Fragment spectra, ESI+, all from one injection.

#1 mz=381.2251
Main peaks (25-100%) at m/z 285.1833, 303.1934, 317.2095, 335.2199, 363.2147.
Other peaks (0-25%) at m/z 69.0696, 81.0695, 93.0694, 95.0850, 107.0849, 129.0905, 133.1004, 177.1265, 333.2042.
Composition C21H33O6+; not identified further. (p = 0.99). tR 471 s.
Annotated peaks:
69.0696: C5H9+
81.0695: C6H9+
93.0694: C7H9+
95.0850: C7H11+
107.0849: C8H11+
129.0905: C7H13O2+
133.1004: C10H13+
177.1265: C12H17O+
285.1833: C19H25O2+
303.1934: C19H27O3+
317.2095: C20H29O3+
333.2042: C20H29O4+
335.2199: C20H31O4+
363.2147: C21H31O5+

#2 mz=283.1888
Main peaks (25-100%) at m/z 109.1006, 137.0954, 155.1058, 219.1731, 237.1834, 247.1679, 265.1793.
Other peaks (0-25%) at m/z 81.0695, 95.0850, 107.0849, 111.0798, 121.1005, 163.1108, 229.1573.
Composition C16H27O4+; not identified further. (p = 0.99). tR 471 s.
Annotated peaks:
81.0695: C6H9+
95.0850: C7H11+
107.0849: C8H11+
109.1006: C8H13+
111.0798: C7H11O+
121.1005: C9H13+
137.0954: C9H13O+
155.1058: C9H15O2+
163.1108: C11H15O+
219.1731: C15H23O+
229.1573: C16H21O+
237.1834: C15H25O2+
247.1679: C16H23O2+
265.1793: C16H25O3+

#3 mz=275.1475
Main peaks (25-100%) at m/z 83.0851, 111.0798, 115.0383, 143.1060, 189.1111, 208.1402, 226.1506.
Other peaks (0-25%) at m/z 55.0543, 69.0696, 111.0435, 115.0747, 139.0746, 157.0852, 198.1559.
Composition C13H23O6+; not identified further. Another ion of the same compound would help confirm this. (p = 0.92). tR 471 s.
Annotated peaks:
55.0543: C4H7+
69.0696: C5H9+
83.0851: C6H11+
111.0435: C6H7O2+
111.0798: C7H11O+
115.0383: C5H7O3+
115.0747: C6H11O2+
139.0746: C8H11O2+
143.1060: C8H15O2+
157.0852: C8H13O3+
189.1111: C9H17O4+

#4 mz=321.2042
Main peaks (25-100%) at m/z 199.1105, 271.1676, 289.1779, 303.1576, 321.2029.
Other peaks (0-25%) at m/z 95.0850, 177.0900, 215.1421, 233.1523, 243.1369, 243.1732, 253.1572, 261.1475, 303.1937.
Composition C19H29O4+; not identified further. Likely class: Fatty Acyls. (p = 1.00). tR 472 s.
Annotated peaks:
95.0850: C7H11+
177.0900: C11H13O2+
215.1421: C15H19O+
233.1523: C15H21O2+
243.1369: C16H19O2+
243.1732: C17H23O+
253.1572: C18H21O+
261.1475: C16H21O3+
271.1676: C18H23O2+
289.1779: C18H25O3+
303.1937: C19H27O3+
321.2029: precursor

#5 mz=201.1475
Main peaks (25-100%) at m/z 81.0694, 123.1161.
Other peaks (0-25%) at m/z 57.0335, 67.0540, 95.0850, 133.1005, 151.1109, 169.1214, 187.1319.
Likely formula C11H20O3 ([M+H]+, ion C11H21O3+). (p = 0.94). tR 472 s.
Annotated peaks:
57.0335: C3H5O+
67.0540: C5H7+
81.0694: C6H9+
95.0850: C7H11+
123.1161: C9H15+
133.1005: C10H13+
151.1109: C10H15O+
169.1214: C10H17O2+
187.1319: C10H19O3+

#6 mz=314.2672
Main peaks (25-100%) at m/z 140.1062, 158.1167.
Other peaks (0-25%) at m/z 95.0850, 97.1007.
Composition C18H36NO3+; not identified further. (p = 1.00). tR 473 s.
Annotated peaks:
95.0850: C7H11+
97.1007: C7H13+
140.1062: C8H14NO+
158.1167: C8H16NO2+

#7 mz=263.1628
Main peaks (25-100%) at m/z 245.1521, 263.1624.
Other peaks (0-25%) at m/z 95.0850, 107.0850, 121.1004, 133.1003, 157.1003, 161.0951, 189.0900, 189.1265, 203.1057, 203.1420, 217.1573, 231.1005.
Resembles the [M+H]+ spectrum of Damsin (C=C1C(=O)OC2C1CCC(C)C1CCC(=O)C12C, m/z 249.1485); the precursor differs by +CH2. That gives C16H22O3 ([M+H]+). The link is tentative. tR 474 s.
Annotated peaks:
95.0850: C7H11+
107.0850: C8H11+
121.1004: C9H13+
133.1003: C10H13+
157.1003: C12H13+
161.0951: C11H13O+
189.0900: C12H13O2+
189.1265: C13H17O+
203.1057: C13H15O2+
203.1420: C14H19O+
217.1573: C15H21O+
245.1521: C16H21O2+
263.1624: precursor

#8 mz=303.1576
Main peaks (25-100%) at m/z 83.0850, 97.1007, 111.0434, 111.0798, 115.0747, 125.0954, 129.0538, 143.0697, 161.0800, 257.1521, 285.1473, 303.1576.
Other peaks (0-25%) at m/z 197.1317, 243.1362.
Composition C18H23O4+; not identified further. (p = 1.00) Possibly an in-source product of scan 4. tR 474 s.
Annotated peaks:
83.0850: C6H11+
97.1007: C7H13+
111.0434: C6H7O2+
111.0798: C7H11O+
115.0747: C6H11O2+
125.0954: C8H13O+
129.0538: C6H9O3+
143.0697: C7H11O3+
161.0800: C7H13O4+
197.1317: C15H17+
243.1362: C16H19O2+
257.1521: C17H21O2+
285.1473: C18H21O3+
303.1576: precursor

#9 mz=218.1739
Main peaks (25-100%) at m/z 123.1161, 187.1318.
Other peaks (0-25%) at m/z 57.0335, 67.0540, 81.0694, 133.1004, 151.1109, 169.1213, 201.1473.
Composition C11H24NO3+; not identified further. (p = 1.00). tR 474 s.
Annotated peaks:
57.0335: C3H5O+
67.0540: C5H7+
81.0694: C6H9+
123.1161: C9H15+
133.1004: C10H13+
151.1109: C10H15O+
169.1213: C10H17O2+
187.1318: C10H19O3+
201.1473: C11H21O3+

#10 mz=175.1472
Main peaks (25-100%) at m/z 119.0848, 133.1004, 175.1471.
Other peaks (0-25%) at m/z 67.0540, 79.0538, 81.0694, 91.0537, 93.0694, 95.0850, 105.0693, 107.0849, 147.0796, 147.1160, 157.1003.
Composition C13H19+; not identified further. Possibly formed in the source. (p = 1.00). tR 474 s.
Annotated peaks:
67.0540: C5H7+
79.0538: C6H7+
81.0694: C6H9+
91.0537: C7H7+
93.0694: C7H9+
95.0850: C7H11+
105.0693: C8H9+
107.0849: C8H11+
119.0848: C9H11+
133.1004: C10H13+
147.1160: C11H15+
175.1471: precursor

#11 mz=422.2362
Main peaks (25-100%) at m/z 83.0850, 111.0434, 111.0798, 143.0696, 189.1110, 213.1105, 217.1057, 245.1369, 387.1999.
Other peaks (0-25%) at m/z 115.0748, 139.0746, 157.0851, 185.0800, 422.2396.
Likely formula C19H32O9 ([M+NH4]+, ion C19H36NO9+). (p = 0.99). tR 475 s.
Annotated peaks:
83.0850: C6H11+
111.0434: C6H7O2+
111.0798: C7H11O+
115.0748: C6H11O2+
139.0746: C8H11O2+
143.0696: C7H11O3+
157.0851: C8H13O3+
185.0800: C9H13O4+
189.1110: C9H17O4+
213.1105: C11H17O4+
217.1057: C10H17O5+
245.1369: C12H21O5+
387.1999: C19H31O8+
422.2396: precursor

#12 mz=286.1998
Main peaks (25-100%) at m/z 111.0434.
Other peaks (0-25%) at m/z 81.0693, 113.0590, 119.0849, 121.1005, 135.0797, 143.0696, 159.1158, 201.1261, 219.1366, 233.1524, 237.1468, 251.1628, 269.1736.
Composition C15H28NO4+; not identified further. (p = 1.00). tR 476 s.
Annotated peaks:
81.0693: C6H9+
111.0434: C6H7O2+
113.0590: C6H9O2+
119.0849: C9H11+
121.1005: C9H13+
135.0797: C9H11O+
143.0696: C7H11O3+
159.1158: C12H15+
201.1261: C14H17O+
219.1366: C14H19O2+
233.1524: C15H21O2+
237.1468: C14H21O3+
251.1628: C15H23O3+
269.1736: C15H25O4+

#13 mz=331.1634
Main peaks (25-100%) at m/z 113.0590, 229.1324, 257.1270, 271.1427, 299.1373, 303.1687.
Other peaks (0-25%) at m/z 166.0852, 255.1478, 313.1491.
Likely formula C18H22N2O4 ([M+H]+, ion C18H23N2O4+). (p = 0.86). tR 476 s.
Annotated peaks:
113.0590: C6H9O2+
166.0852: C9H12NO2+
229.1324: C14H17N2O+
255.1478: C16H19N2O+
257.1270: C15H17N2O2+
271.1427: C16H19N2O2+
299.1373: C17H19N2O3+
303.1687: C17H23N2O3+
Chance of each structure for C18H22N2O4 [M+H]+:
CCC1=C(C)C(=O)NC1=Cc1[nH]c(C=O)c(CCC(=O)OC)c1C (30%)
CCC1=C(C)C(=Cc2[nH]c(C=O)c(CCC(=O)OC)c2C)NC1=O (5%)
something else (65%)

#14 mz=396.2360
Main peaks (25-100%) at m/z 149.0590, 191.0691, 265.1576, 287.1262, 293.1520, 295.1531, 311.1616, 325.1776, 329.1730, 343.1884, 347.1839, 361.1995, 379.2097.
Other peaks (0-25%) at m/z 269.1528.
Likely formula C21H30O6 ([M+NH4]+, ion C21H34NO6+). (p = 0.97). tR 477 s.
Annotated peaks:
149.0590: C9H9O2+
191.0691: C11H11O3+
265.1576: C19H21O+
269.1528: C18H21O2+
293.1520: C20H21O2+
295.1531: C16H23O5+
311.1616: C20H23O3+
325.1776: C21H25O3+
329.1730: C20H25O4+
343.1884: C21H27O4+
347.1839: C20H27O5+
361.1995: C21H29O5+
379.2097: C21H31O6+

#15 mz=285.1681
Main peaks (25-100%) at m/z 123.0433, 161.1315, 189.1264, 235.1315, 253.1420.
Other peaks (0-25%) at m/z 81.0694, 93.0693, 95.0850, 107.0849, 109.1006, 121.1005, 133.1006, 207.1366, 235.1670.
Likely formula C15H24O5 ([M+H]+, ion C15H25O5+). (p = 0.94). tR 479 s.
Annotated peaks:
81.0694: C6H9+
93.0693: C7H9+
95.0850: C7H11+
107.0849: C8H11+
109.1006: C8H13+
121.1005: C9H13+
123.0433: C7H7O2+
133.1006: C10H13+
161.1315: C12H17+
189.1264: C13H17O+
207.1366: C13H19O2+
235.1315: C14H19O3+
253.1420: C14H21O4+

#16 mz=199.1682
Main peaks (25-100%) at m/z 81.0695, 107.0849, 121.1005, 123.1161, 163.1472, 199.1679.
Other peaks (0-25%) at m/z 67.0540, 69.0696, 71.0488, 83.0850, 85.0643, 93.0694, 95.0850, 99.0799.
Composition C12H23O2+; not identified further. (p = 1.00). tR 480 s.
Annotated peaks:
67.0540: C5H7+
69.0696: C5H9+
71.0488: C4H7O+
81.0695: C6H9+
83.0850: C6H11+
85.0643: C5H9O+
93.0694: C7H9+
95.0850: C7H11+
99.0799: C6H11O+
107.0849: C8H11+
121.1005: C9H13+
123.1161: C9H15+
163.1472: C12H19+
199.1679: precursor

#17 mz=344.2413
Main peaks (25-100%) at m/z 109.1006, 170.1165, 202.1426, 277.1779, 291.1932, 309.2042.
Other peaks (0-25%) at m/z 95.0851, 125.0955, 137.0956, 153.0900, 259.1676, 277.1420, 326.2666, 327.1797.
Composition C18H34NO5+; not identified further. (p = 1.00). tR 480 s.
Annotated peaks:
95.0851: C7H11+
109.1006: C8H13+
125.0955: C8H13O+
137.0956: C9H13O+
153.0900: C9H13O2+
170.1165: C9H16NO2+
202.1426: C10H20NO3+
259.1676: C17H23O2+
277.1779: C17H25O3+
291.1932: C18H27O3+
309.2042: C18H29O4+

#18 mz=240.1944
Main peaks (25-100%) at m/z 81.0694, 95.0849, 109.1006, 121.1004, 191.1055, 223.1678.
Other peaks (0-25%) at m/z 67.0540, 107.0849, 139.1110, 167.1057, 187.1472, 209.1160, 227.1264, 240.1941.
Composition C14H26NO2+; not identified further. (p = 0.99). tR 480 s.
Annotated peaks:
67.0540: C5H7+
81.0694: C6H9+
95.0849: C7H11+
107.0849: C8H11+
109.1006: C8H13+
121.1004: C9H13+
139.1110: C9H15O+
167.1057: C10H15O2+
187.1472: C14H19+
223.1678: C14H23O2+
240.1941: precursor

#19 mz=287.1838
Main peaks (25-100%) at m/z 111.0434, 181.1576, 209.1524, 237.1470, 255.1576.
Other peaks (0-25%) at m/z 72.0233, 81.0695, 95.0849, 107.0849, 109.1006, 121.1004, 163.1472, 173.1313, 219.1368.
Likely formula C15H26O5 ([M+H]+, ion C15H27O5+). (p = 0.99). tR 485 s.
Annotated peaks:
81.0695: C6H9+
95.0849: C7H11+
107.0849: C8H11+
109.1006: C8H13+
111.0434: C6H7O2+
121.1004: C9H13+
163.1472: C12H19+
173.1313: C13H17+
181.1576: C12H21O+
209.1524: C13H21O2+
219.1368: C14H19O2+
237.1470: C14H21O3+
255.1576: C14H23O4+
Chance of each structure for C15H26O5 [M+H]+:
COC(=O)CCC(=O)CCCCCCCCCC(=O)O (in silico) (6%)
4-oxopentadecanedioic acid, O=C(O)CCCCCCCCCCC(=O)CCC(=O)O (4%)
something else (90%)

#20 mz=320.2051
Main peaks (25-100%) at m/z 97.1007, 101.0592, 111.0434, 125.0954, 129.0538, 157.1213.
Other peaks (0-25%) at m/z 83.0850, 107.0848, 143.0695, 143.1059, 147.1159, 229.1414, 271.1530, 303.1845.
Likely formula C15H26O6 ([M+NH4]+, ion C15H30NO6+). (p = 1.00). tR 485 s.
Annotated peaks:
83.0850: C6H11+
97.1007: C7H13+
101.0592: C5H9O2+
107.0848: C8H11+
111.0434: C6H7O2+
125.0954: C8H13O+
129.0538: C6H9O3+
143.0695: C7H11O3+
143.1059: C8H15O2+
147.1159: C11H15+
157.1213: C9H17O2+
229.1414: C12H21O4+
271.1530: C14H23O5+

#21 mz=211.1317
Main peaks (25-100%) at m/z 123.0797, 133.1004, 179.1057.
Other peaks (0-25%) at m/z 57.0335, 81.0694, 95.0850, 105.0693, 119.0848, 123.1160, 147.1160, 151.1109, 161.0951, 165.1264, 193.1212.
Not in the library, but it fragments like Methyl jasmonate (CCC=CCC1C(=O)CCC1CC(=O)OC) offset by -14.0157 = -CH2. So [M+H]+ of C12H18O3. Probably one CH2 fewer (demethylated form or lower homolog); the site is not known. The scaffold is a hypothesis. tR 485 s.
Annotated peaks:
57.0335: C3H5O+
81.0694: C6H9+
95.0850: C7H11+
105.0693: C8H9+
119.0848: C9H11+
123.0797: C8H11O+
123.1160: C9H15+
133.1004: C10H13+
147.1160: C11H15+
151.1109: C10H15O+
161.0951: C11H13O+
165.1264: C11H17O+
179.1057: C11H15O2+
193.1212: C12H17O2+

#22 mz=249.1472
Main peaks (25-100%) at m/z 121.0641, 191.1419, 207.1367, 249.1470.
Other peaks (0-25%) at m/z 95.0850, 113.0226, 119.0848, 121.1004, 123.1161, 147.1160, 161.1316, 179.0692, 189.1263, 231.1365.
Composition C15H21O3+; not identified further. (p = 1.00). tR 485 s.
Annotated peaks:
95.0850: C7H11+
113.0226: C5H5O3+
119.0848: C9H11+
121.0641: C8H9O+
121.1004: C9H13+
123.1161: C9H15+
147.1160: C11H15+
161.1316: C12H17+
179.0692: C10H11O3+
189.1263: C13H17O+
191.1419: C13H19O+
207.1367: C13H19O2+
231.1365: C15H19O2+
249.1470: precursor

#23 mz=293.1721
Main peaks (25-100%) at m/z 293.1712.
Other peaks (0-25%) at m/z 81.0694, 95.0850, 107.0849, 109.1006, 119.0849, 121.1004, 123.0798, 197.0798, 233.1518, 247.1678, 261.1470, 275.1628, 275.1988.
Unassigned. tR 486 s.

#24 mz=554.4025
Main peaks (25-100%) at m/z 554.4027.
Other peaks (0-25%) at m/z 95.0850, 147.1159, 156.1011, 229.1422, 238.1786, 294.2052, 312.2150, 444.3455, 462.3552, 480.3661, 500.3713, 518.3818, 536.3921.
Likely formula C31H55NO7 ([M+H]+, ion C31H56NO7+). (p = 0.88). tR 486 s.
Annotated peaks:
95.0850: C7H11+
147.1159: C11H15+
156.1011: C8H14NO2+
229.1422: C12H21O4+
238.1786: C14H24NO2+
294.2052: C17H28NO3+
312.2150: C17H30NO4+
444.3455: C28H46NO3+
462.3552: C28H48NO4+
480.3661: C28H50NO5+
500.3713: C31H50NO4+
518.3818: C31H52NO5+
536.3921: C31H54NO6+
554.4027: precursor

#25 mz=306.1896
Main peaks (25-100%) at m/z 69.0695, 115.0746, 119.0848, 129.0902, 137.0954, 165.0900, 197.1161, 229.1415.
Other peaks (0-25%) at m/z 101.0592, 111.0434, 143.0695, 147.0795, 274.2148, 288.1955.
Likely formula C14H24O6 ([M+NH4]+, ion C14H28NO6+). (p = 0.98). tR 488 s.
Annotated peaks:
69.0695: C5H9+
101.0592: C5H9O2+
111.0434: C6H7O2+
115.0746: C6H11O2+
119.0848: C9H11+
129.0902: C7H13O2+
137.0954: C9H13O+
143.0695: C7H11O3+
147.0795: C10H11O+
165.0900: C10H13O2+
197.1161: C11H17O3+
229.1415: C12H21O4+

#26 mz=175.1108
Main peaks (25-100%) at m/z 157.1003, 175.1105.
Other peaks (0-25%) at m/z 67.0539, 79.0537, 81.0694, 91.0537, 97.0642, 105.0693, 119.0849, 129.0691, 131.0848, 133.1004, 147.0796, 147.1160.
Composition C12H15O+; not identified further. Possibly formed in the source. (p = 1.00). tR 489 s.
Annotated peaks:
67.0539: C5H7+
79.0537: C6H7+
81.0694: C6H9+
91.0537: C7H7+
97.0642: C6H9O+
105.0693: C8H9+
119.0849: C9H11+
129.0691: C10H9+
131.0848: C10H11+
133.1004: C10H13+
147.0796: C10H11O+
147.1160: C11H15+
157.1003: C12H13+
175.1105: precursor

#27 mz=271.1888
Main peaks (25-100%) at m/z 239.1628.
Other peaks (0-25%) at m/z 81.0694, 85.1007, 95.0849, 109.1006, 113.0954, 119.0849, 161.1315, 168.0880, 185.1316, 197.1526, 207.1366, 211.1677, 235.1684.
Likely formula C15H26O4 ([M+H]+, ion C15H27O4+). (p = 0.92). tR 490 s.
Annotated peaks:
81.0694: C6H9+
85.1007: C6H13+
95.0849: C7H11+
109.1006: C8H13+
113.0954: C7H13O+
119.0849: C9H11+
161.1315: C12H17+
185.1316: C14H17+
197.1526: C12H21O2+
207.1366: C13H19O2+
211.1677: C13H23O2+
235.1684: C15H23O2+
239.1628: C14H23O3+

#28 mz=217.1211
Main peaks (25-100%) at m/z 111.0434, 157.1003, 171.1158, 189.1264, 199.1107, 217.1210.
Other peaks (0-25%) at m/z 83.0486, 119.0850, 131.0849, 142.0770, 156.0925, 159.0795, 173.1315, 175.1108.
Composition C14H17O2+; not identified further. (p = 1.00). tR 490 s.
Annotated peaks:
83.0486: C5H7O+
111.0434: C6H7O2+
119.0850: C9H11+
131.0849: C10H11+
157.1003: C12H13+
159.0795: C11H11O+
171.1158: C13H15+
173.1315: C13H17+
175.1108: C12H15O+
189.1264: C13H17O+
199.1107: C14H15O+
217.1210: precursor

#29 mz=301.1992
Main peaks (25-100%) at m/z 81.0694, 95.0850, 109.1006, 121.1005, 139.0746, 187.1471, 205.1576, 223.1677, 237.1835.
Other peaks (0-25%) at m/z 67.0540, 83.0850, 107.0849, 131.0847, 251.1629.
Likely formula C16H28O5 ([M+H]+, ion C16H29O5+). (p = 0.96). tR 490 s.
Annotated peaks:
67.0540: C5H7+
81.0694: C6H9+
83.0850: C6H11+
95.0850: C7H11+
107.0849: C8H11+
109.1006: C8H13+
121.1005: C9H13+
131.0847: C10H11+
139.0746: C8H11O2+
187.1471: C14H19+
205.1576: C14H21O+
223.1677: C14H23O2+
237.1835: C15H25O2+
251.1629: C15H23O3+

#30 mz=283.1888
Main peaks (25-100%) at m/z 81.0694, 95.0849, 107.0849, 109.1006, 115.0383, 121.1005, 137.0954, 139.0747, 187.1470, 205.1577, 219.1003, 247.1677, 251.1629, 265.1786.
Composition C16H27O4+; not identified further. (p = 1.00). tR 491 s.
Annotated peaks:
81.0694: C6H9+
95.0849: C7H11+
107.0849: C8H11+
109.1006: C8H13+
115.0383: C5H7O3+
121.1005: C9H13+
137.0954: C9H13O+
139.0747: C8H11O2+
187.1470: C14H19+
205.1577: C14H21O+
247.1677: C16H23O2+
251.1629: C15H23O3+
265.1786: C16H25O3+

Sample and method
Listed for the study as a whole: environmental samples, Synechococcus
Acquired on: Q Exactive Plus
Preparation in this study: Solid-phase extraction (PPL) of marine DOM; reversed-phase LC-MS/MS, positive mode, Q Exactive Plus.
Method: positive mode MS2, Q Exactive Plus
Material: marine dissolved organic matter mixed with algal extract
Study: DOM Inter-Laboratory-LCMS-2021-Lab030
